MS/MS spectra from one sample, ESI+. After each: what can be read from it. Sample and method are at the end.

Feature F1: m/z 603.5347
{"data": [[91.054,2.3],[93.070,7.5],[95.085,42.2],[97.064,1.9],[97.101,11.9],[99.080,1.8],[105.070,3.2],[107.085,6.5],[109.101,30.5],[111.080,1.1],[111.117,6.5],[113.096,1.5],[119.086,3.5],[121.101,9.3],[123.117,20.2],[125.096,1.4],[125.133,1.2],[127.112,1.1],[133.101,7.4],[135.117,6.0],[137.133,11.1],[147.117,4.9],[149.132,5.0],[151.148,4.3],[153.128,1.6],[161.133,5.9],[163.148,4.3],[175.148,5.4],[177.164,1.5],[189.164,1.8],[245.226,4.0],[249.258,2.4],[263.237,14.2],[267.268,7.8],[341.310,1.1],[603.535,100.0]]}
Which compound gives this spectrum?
Ion C39H71O4+, likely [M+H-H2O]+ of C39H72O5; structure open. Likely class: Glycerolipids. Confidence 0.92. Observed at 17.4 min.
Assigned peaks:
- 603.535 C39H71O4+ (precursor)
- 267.268 C18H35O+
- 263.237 C18H31O+
- 249.258 C18H33+
- 245.226 C18H29+
- 189.164 C14H21+
- 175.148 C13H19+
- 163.148 C12H19+
- 161.133 C12H17+
- 151.148 C11H19+
- 149.132 C11H17+
- 147.117 C11H15+
- 137.133 C10H17+
- 135.117 C10H15+
- 133.101 C10H13+
- 123.117 C9H15+
- 121.101 C9H13+
- 119.086 C9H11+
- 111.117 C8H15+
- 109.101 C8H13+
- 107.085 C8H11+
- 105.070 C8H9+
- 99.080 C6H11O+
- 97.101 C7H13+
- 97.064 C6H9O+
- 95.085 C7H11+
- 93.070 C7H9+
- 91.054 C7H7+

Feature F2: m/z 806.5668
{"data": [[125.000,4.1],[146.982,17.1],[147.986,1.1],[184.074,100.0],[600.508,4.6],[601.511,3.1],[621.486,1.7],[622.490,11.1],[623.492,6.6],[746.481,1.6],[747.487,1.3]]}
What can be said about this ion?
Ion C46H81NO8P+, likely [M+H]+ of C46H80NO8P; structure open. Confidence 0.92. Observed at 17.8 min.
Assigned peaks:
- 184.074 C5H15NO4P+
- 125.000 C2H6O4P+

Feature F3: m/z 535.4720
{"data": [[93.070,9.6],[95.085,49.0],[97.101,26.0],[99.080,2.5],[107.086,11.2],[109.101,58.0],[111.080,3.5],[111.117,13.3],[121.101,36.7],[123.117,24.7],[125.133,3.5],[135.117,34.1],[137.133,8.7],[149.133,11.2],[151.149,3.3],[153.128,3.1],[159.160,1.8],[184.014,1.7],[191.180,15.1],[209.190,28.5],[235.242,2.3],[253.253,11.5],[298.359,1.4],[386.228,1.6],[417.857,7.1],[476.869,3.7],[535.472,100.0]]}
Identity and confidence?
The ion is C34H63O4+. Confidence 0.95. Observed at 18.2 min.
Assigned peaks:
- 535.472 C34H63O4+ (precursor)
- 253.253 C17H33O+
- 209.190 C14H25O+
- 191.180 C14H23+
- 153.128 C10H17O+
- 151.149 C11H19+
- 149.133 C11H17+
- 137.133 C10H17+
- 135.117 C10H15+
- 125.133 C9H17+
- 123.117 C9H15+
- 121.101 C9H13+
- 111.117 C8H15+
- 111.080 C7H11O+
- 109.101 C8H13+
- 107.086 C8H11+
- 99.080 C6H11O+
- 97.101 C7H13+
- 95.085 C7H11+
- 93.070 C7H9+

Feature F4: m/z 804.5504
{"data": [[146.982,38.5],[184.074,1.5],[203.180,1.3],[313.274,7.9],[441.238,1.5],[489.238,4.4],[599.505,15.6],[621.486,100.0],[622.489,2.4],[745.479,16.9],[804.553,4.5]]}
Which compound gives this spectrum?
Ion C44H80NNaO8P+, likely [M+Na]+ of C44H80NO8P; structure open. Likely class: Glycerophospholipids. Confidence 0.95. Observed at 18.7 min.
Assigned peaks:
- 804.553 C44H80NNaO8P+ (precursor)
- 745.479 C41H71NaO8P+
- 599.505 C39H67O4+
- 489.238 C25H39NaO6P+
- 313.274 C19H37O3+
- 146.982 C2H5NaO4P+

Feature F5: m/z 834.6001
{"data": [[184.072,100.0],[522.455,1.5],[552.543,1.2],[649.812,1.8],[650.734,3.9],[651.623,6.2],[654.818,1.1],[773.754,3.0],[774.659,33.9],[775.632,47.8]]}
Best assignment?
Fragments are those of a phosphatidylcholine. Mass fits PC 40:6, C48H84NO8P, as [M+H]+. Observed at 19.7 min.
Assigned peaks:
- 184.072 C5H15NO4P+

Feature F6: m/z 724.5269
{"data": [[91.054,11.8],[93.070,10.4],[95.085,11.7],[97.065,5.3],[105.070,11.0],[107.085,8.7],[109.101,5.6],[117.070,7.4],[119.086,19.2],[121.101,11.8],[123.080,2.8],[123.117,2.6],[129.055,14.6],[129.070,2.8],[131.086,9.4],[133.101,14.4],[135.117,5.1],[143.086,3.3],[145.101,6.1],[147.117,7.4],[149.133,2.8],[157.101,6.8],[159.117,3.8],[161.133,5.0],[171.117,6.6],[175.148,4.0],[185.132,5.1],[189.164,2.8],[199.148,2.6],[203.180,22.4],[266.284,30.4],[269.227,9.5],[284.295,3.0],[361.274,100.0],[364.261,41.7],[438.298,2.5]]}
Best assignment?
The ion is C41H75NO7P+. Likely class: Glycerophospholipids. Confidence 1.00. Observed at 20.2 min.
Assigned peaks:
- 364.261 C18H39NO4P+
- 361.274 C23H37O3+
- 269.227 C20H29+
- 266.284 C18H36N+
- 203.180 C15H23+
- 185.132 C14H17+
- 175.148 C13H19+
- 171.117 C13H15+
- 161.133 C12H17+
- 157.101 C12H13+
- 147.117 C11H15+
- 145.101 C11H13+
- 135.117 C10H15+
- 133.101 C10H13+
- 131.086 C10H11+
- 129.055 C6H9O3+
- 121.101 C9H13+
- 119.086 C9H11+
- 117.070 C9H9+
- 109.101 C8H13+
- 107.085 C8H11+
- 105.070 C8H9+
- 97.065 C6H9O+
- 95.085 C7H11+
- 93.070 C7H9+
- 91.054 C7H7+

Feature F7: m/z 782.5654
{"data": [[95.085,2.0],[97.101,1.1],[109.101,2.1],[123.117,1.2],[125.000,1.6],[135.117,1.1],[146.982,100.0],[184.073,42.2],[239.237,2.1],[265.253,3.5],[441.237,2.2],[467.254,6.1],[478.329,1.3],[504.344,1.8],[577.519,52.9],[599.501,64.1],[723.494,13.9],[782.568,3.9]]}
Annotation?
[M+Na]+ of PC 34:1, C42H82NO8P. Confidence 0.97. Observed at 20.6 min.
Assigned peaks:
- 782.568 C42H82NNaO8P+ (precursor)
- 723.494 C39H73NaO8P+
- 467.254 C23H41NaO6P+
- 146.982 C2H5NaO4P+

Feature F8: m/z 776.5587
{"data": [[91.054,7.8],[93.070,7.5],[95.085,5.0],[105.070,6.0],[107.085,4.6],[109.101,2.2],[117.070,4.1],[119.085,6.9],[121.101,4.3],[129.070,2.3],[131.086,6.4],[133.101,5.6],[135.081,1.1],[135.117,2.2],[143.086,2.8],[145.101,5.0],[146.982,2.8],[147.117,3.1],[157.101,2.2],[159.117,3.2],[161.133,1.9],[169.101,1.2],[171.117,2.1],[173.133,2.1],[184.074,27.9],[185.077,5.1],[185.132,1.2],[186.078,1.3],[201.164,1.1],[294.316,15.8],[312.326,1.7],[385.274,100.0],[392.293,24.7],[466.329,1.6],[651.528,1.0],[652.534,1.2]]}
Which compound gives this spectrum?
The ion is C45H79NO7P+. Likely class: Glycerophospholipids. Confidence 1.00. Observed at 21.5 min.
Assigned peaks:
- 392.293 C20H43NO4P+
- 385.274 C25H37O3+
- 294.316 C20H40N+
- 184.074 C5H15NO4P+
- 145.101 C11H13+
- 133.101 C10H13+
- 131.086 C10H11+
- 121.101 C9H13+
- 119.085 C9H11+
- 117.070 C9H9+
- 107.085 C8H11+
- 105.070 C8H9+
- 95.085 C7H11+
- 93.070 C7H9+
- 91.054 C7H7+

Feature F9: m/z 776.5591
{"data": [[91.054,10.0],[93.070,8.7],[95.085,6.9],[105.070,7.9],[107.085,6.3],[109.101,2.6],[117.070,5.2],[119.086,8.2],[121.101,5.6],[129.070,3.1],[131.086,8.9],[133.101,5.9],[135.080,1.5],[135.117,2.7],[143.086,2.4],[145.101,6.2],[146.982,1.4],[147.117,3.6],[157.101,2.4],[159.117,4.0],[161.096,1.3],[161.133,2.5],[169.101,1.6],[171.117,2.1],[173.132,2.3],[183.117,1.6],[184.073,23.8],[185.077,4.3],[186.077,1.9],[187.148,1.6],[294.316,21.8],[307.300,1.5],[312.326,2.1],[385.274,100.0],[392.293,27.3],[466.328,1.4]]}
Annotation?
The ion is C45H79NO7P+. Likely class: Glycerophospholipids. Confidence 1.00. Observed at 21.7 min.
Assigned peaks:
- 392.293 C20H43NO4P+
- 385.274 C25H37O3+
- 294.316 C20H40N+
- 184.073 C5H15NO4P+
- 145.101 C11H13+
- 133.101 C10H13+
- 131.086 C10H11+
- 121.101 C9H13+
- 119.086 C9H11+
- 117.070 C9H9+
- 107.085 C8H11+
- 105.070 C8H9+
- 95.085 C7H11+
- 93.070 C7H9+
- 91.054 C7H7+

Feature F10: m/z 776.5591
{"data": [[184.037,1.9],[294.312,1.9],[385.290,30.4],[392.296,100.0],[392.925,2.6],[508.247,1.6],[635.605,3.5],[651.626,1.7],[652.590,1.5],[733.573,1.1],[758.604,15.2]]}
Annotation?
The ion is C45H79NO7P+. Confidence 0.94. Observed at 21.7 min.
Assigned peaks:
- 392.296 C27H38NO+
- 385.290 C29H37+

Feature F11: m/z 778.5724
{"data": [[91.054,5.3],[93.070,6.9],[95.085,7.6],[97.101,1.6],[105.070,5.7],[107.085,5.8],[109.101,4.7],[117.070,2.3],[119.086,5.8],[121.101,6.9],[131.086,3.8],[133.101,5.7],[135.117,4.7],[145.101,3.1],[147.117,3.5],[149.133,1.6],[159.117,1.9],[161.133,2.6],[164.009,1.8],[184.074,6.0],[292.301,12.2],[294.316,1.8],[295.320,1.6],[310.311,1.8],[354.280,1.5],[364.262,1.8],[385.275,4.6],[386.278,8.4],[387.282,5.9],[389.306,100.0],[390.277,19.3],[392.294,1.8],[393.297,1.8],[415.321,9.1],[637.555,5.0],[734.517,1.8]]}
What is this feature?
The ion is C45H81NO7P+. Confidence 0.96. Observed at 21.7 min.
Assigned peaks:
- 637.555 C43H73O3+
- 415.321 C27H43O3+
- 389.306 C25H41O3+
- 385.275 C25H37O3+
- 292.301 C20H38N+
- 184.074 C5H15NO4P+
- 135.117 C10H15+
- 133.101 C10H13+
- 121.101 C9H13+
- 119.086 C9H11+
- 109.101 C8H13+
- 107.085 C8H11+
- 105.070 C8H9+
- 95.085 C7H11+
- 93.070 C7H9+
- 91.054 C7H7+

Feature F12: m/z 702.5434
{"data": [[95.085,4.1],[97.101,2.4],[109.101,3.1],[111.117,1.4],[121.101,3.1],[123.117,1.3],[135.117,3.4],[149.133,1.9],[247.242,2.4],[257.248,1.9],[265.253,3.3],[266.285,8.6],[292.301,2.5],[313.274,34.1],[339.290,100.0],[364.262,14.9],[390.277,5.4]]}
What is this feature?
The ion is C39H77NO7P+. Confidence 0.99. Observed at 21.8 min.
Assigned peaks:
- 390.277 C20H41NO4P+
- 364.262 C18H39NO4P+
- 339.290 C21H39O3+
- 313.274 C19H37O3+
- 266.285 C18H36N+
- 95.085 C7H11+

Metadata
Organism or sample type: Homo sapiens
Acquired on: LTQ Velos ETD
Method: LC-MS/MS lipidomics positive mode
Material: blood plasma
Clinical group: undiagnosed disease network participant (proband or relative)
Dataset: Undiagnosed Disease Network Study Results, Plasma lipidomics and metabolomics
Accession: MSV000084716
